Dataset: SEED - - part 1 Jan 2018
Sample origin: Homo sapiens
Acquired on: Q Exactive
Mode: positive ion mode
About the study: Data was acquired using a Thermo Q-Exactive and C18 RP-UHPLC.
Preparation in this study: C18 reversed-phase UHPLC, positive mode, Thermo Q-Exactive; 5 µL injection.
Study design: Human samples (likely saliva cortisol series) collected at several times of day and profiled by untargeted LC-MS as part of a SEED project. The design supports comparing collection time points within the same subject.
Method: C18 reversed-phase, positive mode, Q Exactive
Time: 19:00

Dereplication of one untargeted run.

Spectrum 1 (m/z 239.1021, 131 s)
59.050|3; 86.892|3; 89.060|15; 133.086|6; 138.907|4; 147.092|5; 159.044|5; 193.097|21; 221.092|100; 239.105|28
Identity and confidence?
Ion C11H15N2O4+, likely [M+H]+ of C11H14N2O4; structure open. (p = 0.91).
Candidates for C11H14N2O4 [M+H]+, with the chance of each: O=C(O)CCCc1cnc(CCC(=O)O)cn1 (in silico) (15%); 3-[5-(2-carboxyethyl)-6-methylpyrazin-2-yl]propanoic acid, Cc1nc(CCC(=O)O)cnc1CCC(=O)O (4%); something else (81%)

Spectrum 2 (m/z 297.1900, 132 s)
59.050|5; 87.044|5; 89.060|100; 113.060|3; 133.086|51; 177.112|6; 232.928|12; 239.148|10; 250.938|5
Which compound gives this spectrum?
Ion C13H29O7+, likely [M+H]+ of C13H28O7; structure open. (p = 0.97).
Candidates for C13H28O7 [M+H]+, with the chance of each: hexaethylene glycol monomethyl ether, COCCOCCOCCOCCOCCOCCO (19%); CC(CO)OCCOCCOCCOCCOCCO (in silico) (11%); OCCCOCCOCCOCCOCCOCCO (10%); CC(O)COCCOCCOCCOCCOCCO (9%); something else (51%)

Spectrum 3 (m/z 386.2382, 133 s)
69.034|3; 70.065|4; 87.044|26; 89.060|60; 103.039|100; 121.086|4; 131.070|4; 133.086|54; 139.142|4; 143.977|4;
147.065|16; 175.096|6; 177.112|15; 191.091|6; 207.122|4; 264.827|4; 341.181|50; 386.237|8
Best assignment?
Ion C16H36NO9+, likely [M+NH4]+ of C16H32O9; structure open. (p = 0.95).
Candidates for C16H32O9 [M+NH4]+, with the chance of each: CCOC(=O)COCCOCCOCCOCCOCCOCCO (14%); something else (86%)

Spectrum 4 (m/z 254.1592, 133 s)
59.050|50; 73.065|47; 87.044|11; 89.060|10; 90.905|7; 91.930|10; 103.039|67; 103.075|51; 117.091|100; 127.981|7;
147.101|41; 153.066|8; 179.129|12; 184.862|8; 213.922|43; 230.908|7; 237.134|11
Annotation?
The ion is C10H24NO6+. (p = 1.00)

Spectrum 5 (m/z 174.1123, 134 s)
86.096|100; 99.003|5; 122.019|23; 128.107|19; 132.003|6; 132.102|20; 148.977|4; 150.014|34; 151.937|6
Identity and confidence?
Ion C8H16NO3+, likely [M+H]+ of C8H15NO3; structure open. (p = 1.00).
Candidates for C8H15NO3 [M+H]+, with the chance of each: N-acetyl-l-leucine, CC(=O)NC(CC(C)C)C(=O)O (19%); N-Acetyl-allo-isoleucine, CCC(C)C(NC(C)=O)C(=O)O (12%); N-acetyl-d-norleucine, CCCCC(NC(C)=O)C(=O)O (10%); something else (59%)

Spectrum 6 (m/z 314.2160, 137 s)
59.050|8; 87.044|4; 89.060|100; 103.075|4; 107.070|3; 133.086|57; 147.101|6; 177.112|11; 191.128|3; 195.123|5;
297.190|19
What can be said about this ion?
Ion C13H32NO7+, likely [M+NH4]+ of C13H28O7; structure open. (p = 1.00).
Candidates for C13H28O7 [M+NH4]+, with the chance of each: hexaethylene glycol monomethyl ether, COCCOCCOCCOCCOCCOCCO (30%); OCCCOCCOCCOCCOCCOCCO (25%); CC(O)COCCOCCOCCOCCOCCO (7%); something else (38%)

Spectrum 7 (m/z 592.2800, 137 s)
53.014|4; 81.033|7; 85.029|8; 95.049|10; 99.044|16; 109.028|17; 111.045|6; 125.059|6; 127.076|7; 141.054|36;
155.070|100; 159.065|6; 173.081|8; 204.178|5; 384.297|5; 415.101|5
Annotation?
Ion C23H46NO16+, likely [M+NH4]+ of C23H42O16; structure open. (p = 0.95)

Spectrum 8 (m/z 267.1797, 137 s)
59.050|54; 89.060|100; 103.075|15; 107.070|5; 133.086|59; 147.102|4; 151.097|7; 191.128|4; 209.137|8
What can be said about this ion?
The ion is C12H27O6+. (p = 1.00)

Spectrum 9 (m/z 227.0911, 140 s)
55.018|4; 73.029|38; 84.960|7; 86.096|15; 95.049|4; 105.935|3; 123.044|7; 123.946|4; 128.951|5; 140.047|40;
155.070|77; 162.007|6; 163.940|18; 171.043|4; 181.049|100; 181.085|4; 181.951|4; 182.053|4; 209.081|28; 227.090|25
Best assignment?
Ion C11H15O5+; neutral C11H14O5, RDBE 5; structure open.

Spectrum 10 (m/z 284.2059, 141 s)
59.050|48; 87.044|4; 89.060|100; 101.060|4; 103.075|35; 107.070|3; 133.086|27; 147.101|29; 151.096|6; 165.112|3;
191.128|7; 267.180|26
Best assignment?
Ion C12H30NO6+, likely [M+NH4]+ of C12H26O6; structure open. (p = 1.00).
Candidates for C12H26O6 [M+NH4]+, with the chance of each: CC(CO)OCC(C)OCCOCCOCCO (in silico) (5%); CC(O)COC(C)COCCOCCOCCO (in silico) (5%); COCCOCCOCCOCCOC(C)CO (3%); something else (87%)

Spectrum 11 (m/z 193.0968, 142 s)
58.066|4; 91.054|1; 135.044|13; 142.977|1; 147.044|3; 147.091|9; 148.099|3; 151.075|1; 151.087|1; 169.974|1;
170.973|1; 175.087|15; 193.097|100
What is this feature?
The ion is C10H13N2O2+. (p = 0.99)

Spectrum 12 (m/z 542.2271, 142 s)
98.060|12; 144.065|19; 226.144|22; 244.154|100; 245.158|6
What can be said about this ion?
Unknown.

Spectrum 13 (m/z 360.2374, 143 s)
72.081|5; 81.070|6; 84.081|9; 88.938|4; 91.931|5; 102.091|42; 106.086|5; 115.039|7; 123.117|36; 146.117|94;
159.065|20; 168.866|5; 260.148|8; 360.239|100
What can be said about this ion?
Ion C18H34NO6+, likely [M+H]+ of C18H33NO6; structure open. (p = 0.98).
Candidates for C18H33NO6 [M+H]+, with the chance of each: COC(=O)CCC(=O)OC1CC(C)(C)N(OCC(C)(C)O)C(C)(C)C1 (4%); CC(C)(O)CON1C(C)(C)CC(OC(=O)CCCC(=O)O)CC1(C)C (3%); CC1(C)CC(O)CC(C)(C)N1CCOCCOC(=O)CCCC(=O)O (in silico) (3%); something else (90%)

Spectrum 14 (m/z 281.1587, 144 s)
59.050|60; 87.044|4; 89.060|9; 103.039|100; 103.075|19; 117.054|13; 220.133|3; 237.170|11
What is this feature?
Ion C12H25O7+, likely [M+H]+ of C12H24O7; structure open. (p = 0.98).
Candidates for C12H24O7 [M+H]+, with the chance of each: COCCOCCOCCOCCOCC(=O)OC (21%); COCCOCCOCCOCC(=O)OCCOC (in silico) (6%); something else (73%)

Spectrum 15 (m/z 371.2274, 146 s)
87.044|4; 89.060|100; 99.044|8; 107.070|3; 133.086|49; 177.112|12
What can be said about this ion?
Best structure, with high confidence: Octaethylene glycol, OCCOCCOCCOCCOCCOCCOCCOCCO (C16H34O9, [M+H]+). (p = 0.92).
Candidates for C16H34O9 [M+H]+, with the chance of each: Octaethylene glycol, OCCOCCOCCOCCOCCOCCOCCOCCO (92%); something else (8%)

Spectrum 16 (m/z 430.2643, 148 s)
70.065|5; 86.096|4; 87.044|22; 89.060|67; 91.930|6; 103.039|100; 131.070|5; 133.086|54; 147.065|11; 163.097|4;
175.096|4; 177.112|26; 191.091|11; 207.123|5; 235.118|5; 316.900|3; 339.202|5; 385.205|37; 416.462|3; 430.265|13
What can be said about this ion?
Ion C18H40NO10+, likely [M+NH4]+ of C18H36O10; structure open. (p = 0.93).
Candidates for C18H36O10 [M+NH4]+, with the chance of each: CCOC(=O)COCCOCCOCCOCCOCCOCCOCCO (35%); COC(=O)CCOCCOCCOCCOCCOCCOCCOCCO (13%); something else (52%)

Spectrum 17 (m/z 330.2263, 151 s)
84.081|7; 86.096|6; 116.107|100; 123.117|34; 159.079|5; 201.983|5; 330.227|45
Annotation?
Ion C17H32NO5+, likely [M+H]+ of C17H31NO5; structure open. Class: Fatty Acyls. (p = 0.94).
Candidates for C17H31NO5 [M+H]+, with the chance of each: COCCN1C(C)(C)CC(OC(=O)CCCC(=O)O)CC1(C)C (in silico) (9%); COCCN1C(C)(C)CC(OC(=O)CCC(=O)OC)CC1(C)C (in silico) (6%); something else (85%)

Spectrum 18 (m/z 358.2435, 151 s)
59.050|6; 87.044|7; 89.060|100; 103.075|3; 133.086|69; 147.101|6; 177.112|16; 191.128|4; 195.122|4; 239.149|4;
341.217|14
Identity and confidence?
Ion C15H36NO8+, likely [M+NH4]+ of C15H32O8; structure open. Class: Organooxygen compounds. (p = 1.00).
Candidates for C15H32O8 [M+NH4]+, with the chance of each: COCCOCCOCCOCCOCCOCCOCCO (30%); OCCCOCCOCCOCCOCCOCCOCCO (19%); CC(O)COCCOCCOCCOCCOCCOCCO (17%); CC(CO)OCCOCCOCCOCCOCCOCCO (in silico) (3%); something else (31%)

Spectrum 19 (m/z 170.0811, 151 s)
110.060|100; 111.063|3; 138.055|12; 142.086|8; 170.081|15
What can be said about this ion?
The ion is C8H12NO3+. (p = 1.00)

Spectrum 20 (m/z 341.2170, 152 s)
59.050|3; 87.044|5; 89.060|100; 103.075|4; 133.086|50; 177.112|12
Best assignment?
Ion C15H33O8+, likely [M+H]+ of C15H32O8; structure open. (p = 0.99).
Candidates for C15H32O8 [M+H]+, with the chance of each: CC(O)COCCOCCOCCOCCOCCOCCO (26%); COCCOCCOCCOCCOCCOCCOCCO (21%); OCCCOCCOCCOCCOCCOCCOCCO (10%); CC(CO)OCCOCCOCCOCCOCCOCCO (in silico) (8%); something else (35%)

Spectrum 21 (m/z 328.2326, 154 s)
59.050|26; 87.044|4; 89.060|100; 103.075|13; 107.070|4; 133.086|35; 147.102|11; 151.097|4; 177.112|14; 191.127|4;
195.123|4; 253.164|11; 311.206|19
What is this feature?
Ion C14H34NO7+, likely [M+NH4]+ of C14H30O7; structure open. Class: Organooxygen compounds. (p = 0.98).
Candidates for C14H30O7 [M+NH4]+, with the chance of each: OCCCOCCOCCOCCOCCOCCCO (10%); OCCCOCCCOCCOCCOCCOCCO (in silico) (5%); CC(O)COC(C)COCCOCCOCCOCCO (in silico) (4%); something else (81%)

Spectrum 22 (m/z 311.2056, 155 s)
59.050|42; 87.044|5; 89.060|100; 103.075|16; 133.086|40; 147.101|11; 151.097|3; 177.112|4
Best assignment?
Ion C14H31O7+, likely [M+H]+ of C14H30O7; structure open. (p = 0.99).
Candidates for C14H30O7 [M+H]+, with the chance of each: CC(O)COC(C)COCCOCCOCCOCCO (in silico) (8%); CC(CO)OCC(C)OCCOCCOCCOCCO (in silico) (7%); CC(O)COCCOCCOCCOCCOCC(C)O (in silico) (3%); something else (82%)

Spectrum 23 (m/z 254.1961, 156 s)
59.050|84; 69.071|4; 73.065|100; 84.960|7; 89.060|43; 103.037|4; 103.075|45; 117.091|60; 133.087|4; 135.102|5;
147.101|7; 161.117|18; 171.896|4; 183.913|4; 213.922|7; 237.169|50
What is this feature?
Ion C11H28NO5+, likely [M+NH4]+ of C11H24O5; structure open. (p = 0.98).
Candidates for C11H24O5 [M+NH4]+, with the chance of each: 1-[2-[2-(2-ethoxyethoxy)ethoxy]ethoxy]-2-methoxyethane, CCOCCOCCOCCOCCOC (30%); something else (70%)

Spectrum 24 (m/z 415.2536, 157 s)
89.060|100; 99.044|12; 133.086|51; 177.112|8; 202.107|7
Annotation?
Best structure, with high confidence: Nonaethylene glycol, OCCOCCOCCOCCOCCOCCOCCOCCOCCO (C18H38O10, [M+H]+). Class: Organooxygen compounds. (p = 0.90).
Candidates for C18H38O10 [M+H]+, with the chance of each: Nonaethylene glycol, OCCOCCOCCOCCOCCOCCOCCOCCOCCO (90%); something else (10%)

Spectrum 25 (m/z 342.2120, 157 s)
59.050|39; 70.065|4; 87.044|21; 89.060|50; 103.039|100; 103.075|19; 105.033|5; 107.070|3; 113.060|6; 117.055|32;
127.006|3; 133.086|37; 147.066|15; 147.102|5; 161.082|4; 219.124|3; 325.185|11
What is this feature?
Ion C14H32NO8+, likely [M+NH4]+ of C14H28O8; structure open. (p = 0.99).
Candidates for C14H28O8 [M+NH4]+, with the chance of each: COCCOCCOCCOCCOCCOCC(=O)OC (48%); COCCOCCOCCOCCOCCOCCC(=O)O (4%); something else (48%)
